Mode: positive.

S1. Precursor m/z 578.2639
pk 87.0441 17.82 = C4H7O2+
pk 89.0597 55.13 = C4H9O2+
pk 103.0390 100.00 = C4H7O3+
pk 131.0702 14.43 = C6H11O3+
pk 133.0859 68.55 = C6H13O3+
pk 147.0652 17.98 = C6H11O4+
pk 175.0969 10.44 = C8H15O4+
pk 177.1123 28.52 = C8H17O4+
pk 235.1177 11.69 = C10H19O6+
pk 385.2064 67.53 = C16H33O10+ (loss of C6H11NO6)
C22H44NO16+; most likely C22H40O16 as [M+NH4]+. No structure assigned. Likely class: Organooxygen compounds. RT 8.8 min.
Possible structures for C22H40O16 [M+NH4]+ (probability): O=C(COCCOCCOCCOCCOCCOCCOCCO)OC1OC(C(=O)O)C(O)C(O)C1O (in silico) (14%); other (86%)

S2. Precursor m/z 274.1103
pk 91.0541 33.20 = C7H7+ (loss of C5H13NO4S)
pk 105.0699 38.40 = C8H9+ (loss of C4H11NO4S)
pk 119.0491 36.04 = C8H7O+ (loss of C4H13NO3S)
pk 133.0648 22.08 = C9H9O+ (loss of C3H11NO3S)
pk 137.0598 36.08 = C8H9O2+ (loss of C4H11NO2S)
pk 151.0754 68.65 = C9H11O2+ (loss of C3H9NO2S)
pk 161.0597 30.79 = C10H9O2+ (loss of C2H11NO2S)
pk 179.0704 74.02 = C10H11O3+ (loss of C2H9NOS)
pk 197.0809 100.00 = C10H13O4+ (loss of C2H7NS)
pk 257.0840 59.38 = C12H17O4S+ (loss of NH3)
Best ion formula, uncertain: C12H20NO4S+. RT 8.8 min.

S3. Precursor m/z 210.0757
pk 60.0447 6.88 = C2H6NO+ (loss of C8H6O3)
pk 88.0391 8.44 = C3H6NO2+ (loss of C7H6O2)
pk 105.0335 100.00 = C7H5O+ (loss of C3H7NO3)
pk 122.0599 16.78 = C7H8NO+ (loss of C3H4O3)
pk 147.1169 6.54
pk 164.0706 11.84 = C9H10NO2+ (loss of CH2O2)
pk 168.0656 47.83 = C8H10NO3+ (loss of C2H2O)
pk 192.0654 8.84 = C10H10NO3+ (loss of H2O)
pk 192.1021 6.38
pk 210.0763 16.59 = C10H12NO4+ (precursor)
C10H12NO4+; most likely C10H11NO4 as [M+H]+. No structure assigned. RT 8.8 min.
Possible structures for C10H11NO4 [M+H]+ (probability): 2-benzamido-3-hydroxypropanoic acid, O=C(NC(CO)C(=O)O)c1ccccc1 (21%); other (79%)

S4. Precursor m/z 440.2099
pk 122.0270 100.00 = C3H8NO2S+
pk 237.1633 10.99 = C18H21+
pk 255.1741 91.31 = C18H23O+ (loss of C4H11NO5S)
pk 265.1588 3.49
pk 283.1689 43.21 = C19H23O2+ (loss of C3H11NO4S)
pk 301.1795 52.05 = C19H25O3+ (loss of C3H9NO3S)
pk 319.1909 3.06
pk 333.1517 3.39
pk 351.1618 26.93 = C19H27O4S+ (loss of C3H7NO2)
pk 440.2097 41.14 = C22H34NO6S+ (precursor)
Best ion formula, uncertain: C22H34NO6S+. RT 8.8 min.

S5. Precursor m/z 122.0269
pk 58.9953 40.92 = C2H3S+ (loss of CH5NO2)
pk 76.0216 100.00 = C2H6NS+ (loss of CH2O2)
pk 79.0542 12.51
pk 80.0495 6.15
pk 86.9899 26.68 = C3H3OS+ (loss of H2O + NH3)
pk 94.0652 7.32
pk 94.0732 6.99
pk 97.0076 7.71
pk 105.0005 28.61 = C3H5O2S+ (loss of NH3)
pk 105.0333 14.86
Ion formula C3H8NO2S+; adduct and structure open. May be an in-source fragment. May be an in-source fragment of S4. RT 8.8 min.

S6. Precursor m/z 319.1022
pk 60.0810 2.96
pk 85.0284 5.76 = C4H5O2+
pk 101.0233 2.29
pk 141.0182 7.52 = C6H5O4+ (loss of C7H14O5)
pk 143.0704 100.00 = C7H11O3+ (loss of C6H8O6)
pk 157.0858 2.94
pk 158.0891 3.54
pk 175.0967 3.55
pk 176.1001 3.77
pk 260.1210 4.78
C13H19O9+; most likely C13H18O9 as [M+H]+. No structure assigned. RT 8.8 min.
Possible structures for C13H18O9 [M+H]+ (probability): CCC1OC(C)=C(OC2OC(C(=O)O)C(O)C(O)C2O)C1=O (in silico) (11%); CC1=C(OC2OC(C(=O)O)C(O)C(O)C2O)C(=O)CC(C)O1 (in silico) (4%); other (85%)

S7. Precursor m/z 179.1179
pk 105.0696 2.59
pk 119.0854 2.82
pk 120.0811 2.86
pk 133.0648 2.97
pk 133.0760 4.75 = C8H9N2+ (loss of C2H6O)
pk 137.0603 2.55
pk 137.1074 100.00 = C8H13N2+ (loss of C2H2O)
pk 161.1073 91.21 = C10H13N2+ (loss of H2O)
pk 179.1182 30.00 = C10H15N2O+ (precursor)
Ion formula C10H15N2O+; adduct and structure open. Likely class: Benzene and substituted derivatives. RT 8.8 min.

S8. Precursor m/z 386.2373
pk 87.0440 17.53 = C4H7O2+
pk 89.0597 55.86 = C4H9O2+
pk 103.0389 100.00 = C4H7O3+
pk 131.0703 15.92 = C6H11O3+
pk 133.0859 77.88 = C6H13O3+
pk 147.0652 20.46 = C6H11O4+
pk 177.1121 24.06 = C8H17O4+
pk 235.1174 17.59
pk 341.1802 88.92 = C14H29O9+ (loss of C2H7N)
pk 386.2378 25.39 = C16H36NO9+ (precursor)
C16H36NO9+; most likely C16H32O9 as [M+NH4]+. No structure assigned. RT 8.8 min.
Possible structures for C16H32O9 [M+NH4]+ (probability): CCOC(=O)COCCOCCOCCOCCOCCOCCO (14%); other (86%)

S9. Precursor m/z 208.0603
pk 147.0441 32.37 = C9H7O2+ (loss of CH3NO2)
pk 162.0549 100.00 = C9H8NO2+ (loss of CH2O2)
pk 190.0499 11.85 = C10H8NO3+ (loss of H2O)
pk 208.0600 4.03 = C10H10NO4+ (precursor)
Ion formula C10H10NO4+; adduct and structure open. RT 8.8 min.
Possible structures for C10H9NO4 [M+H]+ (probability): 6,8-dihydroxy-3,4-dihydroisoquinoline-3-carboxylic acid, O=C(O)C1Cc2cc(O)cc(O)c2C=N1 (7%); 2-methyl-5,6-dioxo-1,3-dihydroindole-2-carboxylic acid, CC1(C(=O)O)CC2=CC(=O)C(=O)C=C2N1 (5%); JS-1, O=C(O)C1Cc2cc(O)c(O)cc2C=N1 (4%); other (84%)

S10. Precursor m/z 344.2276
pk 87.0442 15.92 = C4H7O2+
pk 89.0597 100.00 = C4H9O2+
pk 103.0390 47.24 = C4H7O3+
pk 104.0426 22.25
pk 116.0705 48.85
pk 133.0859 84.23 = C6H13O3+
pk 134.0894 15.21
pk 177.1121 19.86 = C8H17O4+ (loss of C6H17NO4)
pk 201.1237 18.86
pk 327.2014 39.94 = C14H31O8+ (loss of NH3)
Ion formula C14H34NO8+; adduct and structure open. Likely class: Organooxygen compounds. RT 8.8 min.

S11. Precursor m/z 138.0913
pk 67.0544 4.44 = C5H7+ (loss of C3H5NO)
pk 69.0700 2.99 = C5H9+ (loss of C3H3NO)
pk 93.0699 8.80 = C7H9+ (loss of CH3NO)
pk 95.0730 10.02
pk 95.0855 5.04 = C7H11+ (loss of HNCO)
pk 110.0964 34.86 = C7H12N+ (loss of CO)
pk 120.0808 10.84 = C8H10N+ (loss of H2O)
pk 123.0677 3.36
pk 128.9509 2.94
pk 138.0913 100.00 = C8H12NO+ (precursor)
Ion formula C8H12NO+; adduct and structure open. RT 8.8 min.

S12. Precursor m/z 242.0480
pk 154.0323 15.73 = C7H8NOS+ (loss of C3H4O3)
pk 182.0269 100.00 = C8H8NO2S+ (loss of C2H4O2)
pk 196.0426 9.39 = C9H10NO2S+ (loss of CH2O2)
pk 224.0375 15.93 = C10H10NO3S+ (loss of H2O)
pk 242.0482 4.16 = C10H12NO4S+ (precursor)
C10H12NO4S+; most likely C10H11NO4S as [M+H]+. No structure assigned. RT 8.9 min.
Possible structures for C10H11NO4S [M+H]+ (probability): 2-(5-acetamido-2-hydroxyphenyl)sulfanylacetic acid, CC(=O)Nc1ccc(O)c(SCC(=O)O)c1 (50%); other (50%)

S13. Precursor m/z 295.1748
pk 59.0494 18.58 = C3H7O+
pk 87.0441 100.00 = C4H7O2+
pk 89.0597 68.21 = C4H9O2+
pk 103.0753 19.35 = C5H11O2+ (loss of C8H16O5)
pk 107.0703 4.95 = C4H11O3+ (loss of C9H16O4)
pk 131.0704 29.66 = C6H11O3+ (loss of C7H16O4)
pk 133.0860 29.52 = C6H13O3+ (loss of C7H14O4)
pk 147.1015 3.31
pk 175.0967 12.50 = C8H15O4+ (loss of C5H12O3)
pk 202.0171 4.02
C13H27O7+; most likely C13H26O7 as [M+H]+. No structure assigned. RT 8.9 min.
Possible structures for C13H26O7 [M+H]+ (probability): COCCOCCOCCOCCOCCC(=O)OC (18%); other (82%)

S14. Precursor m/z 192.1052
pk 61.0109 16.14 = C2H5S+ (loss of C6H13NO2)
pk 69.0700 38.96 = C5H9+ (loss of C3H9NO2S)
pk 73.0648 7.91 = C4H9O+ (loss of C4H9NOS)
pk 87.0263 5.40 = C4H7S+ (loss of C4H11NO2)
pk 97.0648 17.90 = C6H9O+ (loss of C2H9NOS)
pk 115.0754 42.65 = C6H11O2+ (loss of C2H7NS)
pk 128.1068 2.02
pk 146.0601 32.28
pk 163.0610 2.21
pk 175.0787 100.00 = C8H15O2S+ (loss of NH3)
Ion formula C8H18NO2S+; adduct and structure open. RT 8.9 min.

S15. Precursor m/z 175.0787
pk 61.0109 25.44 = C2H5S+ (loss of C6H10O2)
pk 69.0700 100.00 = C5H9+ (loss of C3H6O2S)
pk 73.0648 16.64 = C4H9O+ (loss of C4H6OS)
pk 87.0263 4.69 = C4H7S+ (loss of C4H8O2)
pk 97.0648 18.26 = C6H9O+ (loss of C2H6OS)
pk 107.0492 2.20
pk 115.0753 20.94 = C6H11O2+ (loss of C2H4S)
pk 175.0786 5.28 = C8H15O2S+ (precursor)
Ion formula C8H15O2S+; adduct and structure open. RT 8.9 min.

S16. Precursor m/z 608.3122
pk 87.0440 4.44 = C4H7O2+
pk 89.0597 94.43 = C4H9O2+
pk 131.0703 3.74
pk 133.0859 100.00 = C6H13O3+
pk 177.1121 40.21 = C8H17O4+
pk 221.1383 7.49 = C10H21O5+
pk 283.1746 3.68
pk 327.2014 4.56 = C14H31O8+
pk 371.2271 4.79 = C16H35O9+
pk 415.2534 63.82 = C18H39O10+ (loss of C6H11NO6)
C24H50NO16+; most likely C24H46O16 as [M+NH4]+. No structure assigned. Likely class: Organooxygen compounds. RT 8.9 min.
Possible structures for C24H46O16 [M+NH4]+ (probability): O=C(O)C1OC(OCCOCCOCCOCCOCCOCCOCCOCCOCCO)C(O)C(O)C1O (in silico) (18%); other (82%)

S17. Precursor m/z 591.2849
pk 87.0439 7.43 = C4H7O2+
pk 89.0597 100.00 = C4H9O2+
pk 89.9379 3.43
pk 92.0808 8.65
pk 133.0859 94.97 = C6H13O3+
pk 177.1125 22.66 = C8H17O4+
pk 349.9516 3.88
pk 371.2293 5.89
pk 415.2537 24.79 = C18H39O10+ (loss of C6H8O6)
Ion formula C24H47O16+; adduct and structure open. This ion alone may not settle the call. RT 8.9 min.

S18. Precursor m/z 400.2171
pk 103.0390 100.00 = C4H7O3+
pk 103.0753 12.30 = C5H11O2+
pk 147.0652 30.37 = C6H11O4+
pk 191.0914 19.17 = C8H15O5+
pk 207.1227 9.56 = C9H19O5+ (loss of C7H15NO5)
pk 235.1175 21.35 = C10H19O6+ (loss of C6H15NO4)
pk 279.1437 38.13 = C12H23O7+ (loss of C4H11NO3)
pk 309.1542 30.74 = C13H25O8+ (loss of C3H9NO2)
pk 355.1595 22.24 = C14H27O10+ (loss of C2H7N)
pk 400.2170 32.03 = C16H34NO10+ (precursor)
C16H34NO10+; most likely C16H30O10 as [M+NH4]+. No structure assigned. Likely class: Carboxylic acids and derivatives. RT 8.9 min.
Possible structures for C16H30O10 [M+NH4]+ (probability): COC(=O)CCOCCOCCOCCOCCOCCOCC(=O)O (14%); CCOC(=O)COCCOCCOCCOCCOCCOCC(=O)O (in silico) (11%); other (75%)

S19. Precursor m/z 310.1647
pk 59.0494 3.75 = C3H7O+
pk 60.0811 11.93 = C3H10N+
pk 85.0284 65.72 = C4H5O2+
pk 103.0390 12.78 = C4H7O3+
pk 104.0423 5.09
pk 130.0500 3.44 = C5H8NO3+ (loss of C11H16O2)
pk 149.0598 26.90 = C9H9O2+ (loss of C7H15NO3)
pk 181.0431 12.16
pk 251.0913 17.10 = C13H15O5+ (loss of C3H9N)
pk 310.1647 100.00 = C16H24NO5+ (precursor)
Ion formula C16H24NO5+; adduct and structure open. RT 8.9 min.

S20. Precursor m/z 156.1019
pk 96.0443 7.50 = C5H6NO+ (loss of C3H8O)
pk 96.0806 5.35 = C6H10N+ (loss of C2H4O2)
pk 97.0522 4.45
pk 97.0648 4.39 = C6H9O+ (loss of C2H5NO)
pk 110.0600 8.18 = C6H8NO+ (loss of C2H6O)
pk 110.0965 7.76 = C7H12N+ (loss of CH2O2)
pk 126.0914 29.74 = C7H12NO+ (loss of CH2O)
pk 138.0266 3.67
pk 138.0914 60.35 = C8H12NO+ (loss of H2O)
pk 156.1019 100.00 = C8H14NO2+ (precursor)
C8H14NO2+; most likely C8H13NO2 as [M+H]+. No structure assigned. RT 8.9 min.

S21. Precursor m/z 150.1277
pk 91.0542 100.00 = C7H7+ (loss of C3H9N)
pk 119.0855 60.45 = C9H11+ (loss of CH5N)
pk 132.0443 2.97
pk 150.1277 24.07 = C10H16N+ (precursor)
Ion formula C10H16N+; adduct and structure open. RT 9.0 min.

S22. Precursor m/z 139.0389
pk 55.0182 4.20 = C3H3O+ (loss of C4H4O2)
pk 65.0387 4.51 = C5H5+ (loss of C2H2O3)
pk 67.0544 28.54 = C5H7+ (loss of C2O3)
pk 69.0336 3.60
pk 95.0491 21.42 = C6H7O+ (loss of CO2)
pk 97.0284 100.00 = C5H5O2+ (loss of C2H2O)
pk 111.0441 2.92
pk 121.0284 9.63 = C7H5O2+ (loss of H2O)
pk 139.0390 18.85 = C7H7O3+ (precursor)
Ion formula C7H7O3+; adduct and structure open. RT 9.0 min.

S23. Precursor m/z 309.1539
pk 59.0494 24.15 = C3H7O+
pk 87.0441 23.00 = C4H7O2+
pk 89.0597 9.95 = C4H9O2+
pk 103.0390 100.00 = C4H7O3+
pk 103.0753 27.69 = C5H11O2+
pk 131.0703 6.16 = C6H11O3+ (loss of C7H14O5)
pk 133.0860 6.06 = C6H13O3+ (loss of C7H12O5)
pk 147.0652 14.38 = C6H11O4+ (loss of C7H14O4)
pk 163.0963 4.75 = C7H15O4+ (loss of C6H10O4)
pk 191.0911 4.69 = C8H15O5+ (loss of C5H10O3)
Best ion formula, uncertain: C13H25O8+. May be an in-source fragment of S18. RT 9.0 min.

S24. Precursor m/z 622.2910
pk 87.0440 18.82 = C4H7O2+
pk 89.0597 60.35 = C4H9O2+
pk 103.0389 100.00 = C4H7O3+
pk 131.0703 13.54 = C6H11O3+
pk 133.0859 74.71 = C6H13O3+
pk 147.0652 17.19 = C6H11O4+
pk 175.0966 11.51 = C8H15O4+
pk 177.1121 29.32 = C8H17O4+
pk 235.1175 13.62 = C10H19O6+
pk 429.2326 57.03 = C18H37O11+ (loss of C6H11NO6)
C24H48NO17+; most likely C24H44O17 as [M+NH4]+. No structure assigned. Likely class: Organooxygen compounds. RT 9.0 min.
Possible structures for C24H44O17 [M+NH4]+ (probability): O=C(COCCOCCOCCOCCOCCOCCOCCOCCO)OC1OC(C(=O)O)C(O)C(O)C1O (in silico) (14%); other (86%)

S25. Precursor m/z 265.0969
pk 89.0597 26.07
pk 120.0444 17.22 = C7H6NO+ (loss of C9H7NO)
pk 132.0444 27.32 = C8H6NO+ (loss of C8H7NO)
pk 133.0856 7.91
pk 134.0602 5.99 = C8H8NO+ (loss of C8H5NO)
pk 137.0957 4.28
pk 162.0549 56.05 = C9H8NO2+ (loss of C7H5N)
pk 190.0498 24.63
pk 247.0858 43.07 = C16H11N2O+ (loss of H2O)
pk 265.0963 100.00 = C16H13N2O2+ (precursor)
C16H13N2O2+; most likely C16H12N2O2 as [M+H]+. No structure assigned. RT 9.0 min.
Possible structures for C16H12N2O2 [M+H]+ (probability): 2-(3-oxo-1,2-dihydroindol-2-yl)-1,2-dihydroindol-3-one, O=C1c2ccccc2NC1C1Nc2ccccc2C1=O (11%); 1-(3-oxo-1,2-dihydroindol-2-yl)-2H-indol-3-one, O=C1CN(C2Nc3ccccc3C2=O)c2ccccc21 (3%); other (86%)

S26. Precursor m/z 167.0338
pk 93.0698 10.37
pk 107.0854 16.96
pk 111.0440 18.53 = C6H7O2+ (loss of C2O2)
pk 121.0284 100.00 = C7H5O2+ (loss of CH2O2)
pk 121.0646 12.20
pk 124.0503 15.87
pk 125.0232 25.07 = C6H5O3+ (loss of C2H2O)
pk 139.0393 13.45 = C7H7O3+ (loss of CO)
pk 149.0964 10.81
pk 167.0349 41.77 = C8H7O4+ (precursor)
Ion formula C8H7O4+; adduct and structure open. RT 9.0 min.

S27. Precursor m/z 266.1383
pk 60.0810 8.14 = C3H10N+ protonated trimethylamine
pk 85.0284 100.00 = C4H5O2+ acylcarnitine marker
pk 105.0334 8.43 = C7H5O+ benzoyl
pk 123.0440 2.11 = C7H7O2+ (*OC(=O)c1ccccc1)
pk 144.1019 2.48 = C7H14NO2+ (loss of C7H6O2)
pk 207.0651 42.75 = C11H11O4+ (*CC(CC(=O)O)OC(=O)c1ccccc1)
pk 266.1384 72.56 = C14H20NO4+ (precursor)
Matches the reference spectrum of Benzoyl-carnitine. Formula C14H20NO4, ion [M]+, structure C(CC(=O)O)(C[N+](C)(C)C)OC(=O)c1ccccc1. Belongs to Benzenoids / Benzene and substituted derivatives. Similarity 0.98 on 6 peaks. RT 9.0 min.

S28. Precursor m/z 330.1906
pk 60.0810 10.36 = C3H10N+
pk 85.0284 23.10 = C4H5O2+
pk 105.0701 2.41 = C8H9+
pk 123.0804 20.34 = C8H11O+
pk 151.0754 30.86 = C9H11O2+ (loss of C7H17NO4)
pk 169.0858 8.56 = C9H13O3+ (loss of C7H15NO3)
pk 225.1121 6.23 = C12H17O4+ (loss of C4H11NO2)
pk 253.1070 10.52 = C13H17O5+ (loss of C3H11NO)
pk 271.1172 2.47 = C13H19O6+ (loss of C3H9N)
pk 330.1910 100.00 = C16H28NO6+ (precursor)
Level 3: CAR 9:2;O2 | C16H27NO6 | [M+H]+. RT 9.0 min.

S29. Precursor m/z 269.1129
pk 84.0444 18.27 = C4H6NO+ (loss of C8H11NO4)
pk 95.0491 80.86 = C6H7O+ (loss of C6H10N2O4)
pk 101.0710 5.40 = C4H9N2O+ (loss of C8H8O4)
pk 123.0440 95.65 = C7H7O2+ (loss of C5H10N2O3)
pk 129.0661 13.98 = C5H9N2O2+ (loss of C7H8O3)
pk 130.0499 100.00 = C5H8NO3+ (loss of C7H9NO2)
pk 140.0706 34.03 = C7H10NO2+ (loss of C5H7NO3)
pk 147.0766 12.74 = C5H11N2O3+ (loss of C7H6O2)
pk 206.0810 5.80
pk 252.0869 7.84 = C12H14NO5+ (loss of NH3)
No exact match. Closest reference: a known compound, CC=CC=CC(=O)NC(CCC(N)=O)C(=O)O ([M+H]+ 241.1183), shifted by +27.9949 (+CO). So [M+H]+ of C12H16N2O5. The scaffold is a hypothesis. RT 9.0 min.

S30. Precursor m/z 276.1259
pk 93.0698 9.72 = C7H9+ (loss of C5H13NO4S)
pk 117.0700 5.77 = C9H9+ (loss of C3H13NO4S)
pk 121.0647 11.87 = C8H9O+ (loss of C4H13NO3S)
pk 135.0804 38.38 = C9H11O+ (loss of C3H11NO3S)
pk 153.0910 20.40 = C9H13O2+ (loss of C3H9NO2S)
pk 163.0753 76.95 = C10H11O2+ (loss of C2H11NO2S)
pk 181.0858 100.00 = C10H13O3+ (loss of C2H9NOS)
pk 199.0964 64.99 = C10H15O4+ (loss of C2H7NS)
pk 259.0996 86.43 = C12H19O4S+ (loss of NH3)
pk 276.1258 21.04 = C12H22NO4S+ (precursor)
C12H22NO4S+; most likely C12H18O4S as [M+NH4]+. No structure assigned. RT 9.1 min.

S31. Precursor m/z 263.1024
pk 116.0705 11.16 = C5H10NO2+ (loss of C8H5NO2)
pk 120.0807 6.87 = C8H10N+ (loss of C5H5NO4)
pk 157.0760 100.00 = C10H9N2+ (loss of C3H6O4)
pk 158.0600 7.07 = C10H8NO+ (loss of C3H7NO3)
pk 175.0865 46.70 = C10H11N2O+ (loss of C3H4O3)
pk 203.0814 30.08 = C11H11N2O2+ (loss of C2H4O2)
pk 217.0972 12.98 = C12H13N2O2+ (loss of CH2O2)
pk 221.0919 46.58 = C11H13N2O3+ (loss of C2H2O)
pk 245.0919 16.41 = C13H13N2O3+ (loss of H2O)
pk 263.1024 7.93 = C13H15N2O4+ (precursor)
C13H15N2O4+; most likely C13H14N2O4 as [M+H]+. No structure assigned. Likely class: Indoles and derivatives. RT 9.1 min.
Possible structures for C13H14N2O4 [M+H]+ (probability): CC(=O)N1C(C(=O)O)CC2(O)c3ccccc3NC12 (40%); 2-acetamido-3-(2-oxo-1,3-dihydroindol-3-yl)propanoic acid, CC(=O)NC(CC1C(=O)Nc2ccccc21)C(=O)O (16%); other (44%)

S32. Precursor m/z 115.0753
pk 55.0546 5.87 = C4H7+ (loss of C2H4O2)
pk 55.9346 2.42
pk 69.0700 100.00 = C5H9+ (loss of CH2O2)
pk 73.0648 43.95 = C4H9O+ (loss of C2H2O)
pk 87.0440 2.01
pk 92.0559 2.45
pk 97.0648 13.85 = C6H9O+ (loss of H2O)
pk 115.0755 12.50 = C6H11O2+ (precursor)
C6H11O2+; most likely C6H10O2 as [M+H]+. No structure assigned. Likely class: Lactones. RT 9.1 min.

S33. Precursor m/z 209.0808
pk 123.0441 17.22 = C7H7O2+ (loss of C4H6O2)
pk 131.0491 19.59 = C9H7O+ (loss of C2H6O3)
pk 147.0440 8.41 = C9H7O2+ (loss of C2H6O2)
pk 147.0913 4.03
pk 149.0597 100.00 = C9H9O2+ (loss of C2H4O2)
pk 163.0750 6.08 = C10H11O2+ (loss of CH2O2)
pk 167.0702 24.69 = C9H11O3+ (loss of C2H2O)
pk 191.0684 8.44
pk 191.1072 5.84
pk 209.0796 7.10 = C11H13O4+ (precursor)
Ion formula C11H13O4+; adduct and structure open. May be an in-source fragment. RT 9.1 min.

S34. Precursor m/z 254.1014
pk 94.0652 15.30 = C6H8N+ (loss of C6H8O5)
pk 108.0443 15.60 = C6H6NO+ (loss of C6H10O4)
pk 162.0911 15.88 = C10H12NO+ (loss of C2H4O4)
pk 164.1073 25.00 = C10H14NO+ (loss of C2H2O4)
pk 166.0859 26.17 = C9H12NO2+ (loss of C3H4O3)
pk 178.0859 17.32 = C10H12NO2+ (loss of C2H4O3)
pk 180.1019 48.07 = C10H14NO2+ (loss of C2H2O3)
pk 208.0965 100.00 = C11H14NO3+ (loss of CH2O2)
pk 236.0919 46.83 = C12H14NO4+ (loss of H2O)
pk 254.0998 43.75 = C12H16NO5+ (precursor)
C12H16NO5+; most likely C12H15NO5 as [M+H]+. No structure assigned. RT 9.1 min.
Possible structures for C12H15NO5 [M+H]+ (probability): O=Cc1ccc(CO)n1CCCCC(=O)C(=O)O (in silico) (7%); 2-(2-formylpyrrol-1-yl)heptanedioic acid, O=Cc1cccn1C(CCCCC(=O)O)C(=O)O (4%); other (89%)

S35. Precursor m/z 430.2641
pk 87.0440 17.14 = C4H7O2+
pk 89.0596 62.55 = C4H9O2+
pk 103.0389 100.00 = C4H7O3+
pk 131.0703 17.77 = C6H11O3+
pk 133.0858 72.41 = C6H13O3+
pk 147.0651 19.20 = C6H11O4+
pk 177.1120 31.25 = C8H17O4+
pk 191.0912 14.03 = C8H15O5+
pk 385.2061 61.04 = C16H33O10+ (loss of C2H7N)
pk 430.2639 27.42 = C18H40NO10+ (precursor)
C18H40NO10+; most likely C18H36O10 as [M+NH4]+. No structure assigned. RT 9.1 min.
Possible structures for C18H36O10 [M+NH4]+ (probability): CCOC(=O)COCCOCCOCCOCCOCCOCCOCCO (35%); COC(=O)CCOCCOCCOCCOCCOCCOCCOCCO (13%); other (52%)

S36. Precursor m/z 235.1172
pk 59.0494 5.10 = C3H7O+ (loss of C7H12O5)
pk 87.0439 7.73 = C4H7O2+ (loss of C6H12O4)
pk 89.0596 14.62 = C4H9O2+ (loss of C6H10O4)
pk 103.0389 100.00 = C4H7O3+ (loss of C6H12O3)
pk 121.0859 5.88 = C5H13O3+ (loss of C5H6O3)
pk 131.0702 6.37 = C6H11O3+ (loss of C4H8O3)
pk 133.0858 7.42 = C6H13O3+ (loss of C4H6O3)
pk 189.0909 5.56
pk 217.0502 6.52
pk 217.1218 7.89
Ion formula C10H19O6+; adduct and structure open. RT 9.1 min.
Possible structures (probability): O=C1COCCOCCOCCOCCO1 as [M+H]+ (in silico) (12%); O=C(CO)OCCOCCOCCOCCO as [M+H-H2O]+ (5%); other (83%)

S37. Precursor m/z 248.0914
pk 84.0443 27.44 = C4H6NO+ (loss of C9H8O3)
pk 91.0541 17.22 = C7H7+ (loss of C6H7NO4)
pk 102.0549 21.28 = C4H8NO2+ (loss of C9H6O2)
pk 130.0498 100.00 = C5H8NO3+ (loss of C8H6O)
pk 136.0756 4.50 = C8H10NO+ (loss of C5H4O3)
pk 137.0791 6.96
Ion formula C13H14NO4+; adduct and structure open. Likely class: Carboxylic acids and derivatives. RT 9.2 min.

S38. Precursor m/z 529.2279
pk 84.0444 6.97 = C4H6NO+
pk 91.0539 6.48 = C7H7+
pk 129.0658 15.72 = C5H9N2O2+
pk 130.0499 100.00 = C5H8NO3+
pk 136.0758 13.17 = C8H10NO+
pk 147.0765 13.39 = C5H11N2O3+
pk 247.1072 10.71 = C13H15N2O3+
pk 248.0920 15.99 = C13H14NO4+
pk 265.1180 54.74 = C13H17N2O4+
pk 287.1010 4.72
Ion formula C26H33N4O8+; adduct and structure open. Likely class: Carboxylic acids and derivatives. RT 9.2 min.

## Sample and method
Species: Homo sapiens
Preparation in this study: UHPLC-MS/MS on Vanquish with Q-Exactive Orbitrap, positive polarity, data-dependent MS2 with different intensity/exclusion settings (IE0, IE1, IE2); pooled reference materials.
Material: urine
Treatment: nonsmokers
Method: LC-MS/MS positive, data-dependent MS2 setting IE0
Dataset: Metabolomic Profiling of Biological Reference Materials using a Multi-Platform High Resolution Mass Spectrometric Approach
Tags: Metabolomics, Biofluid
Repository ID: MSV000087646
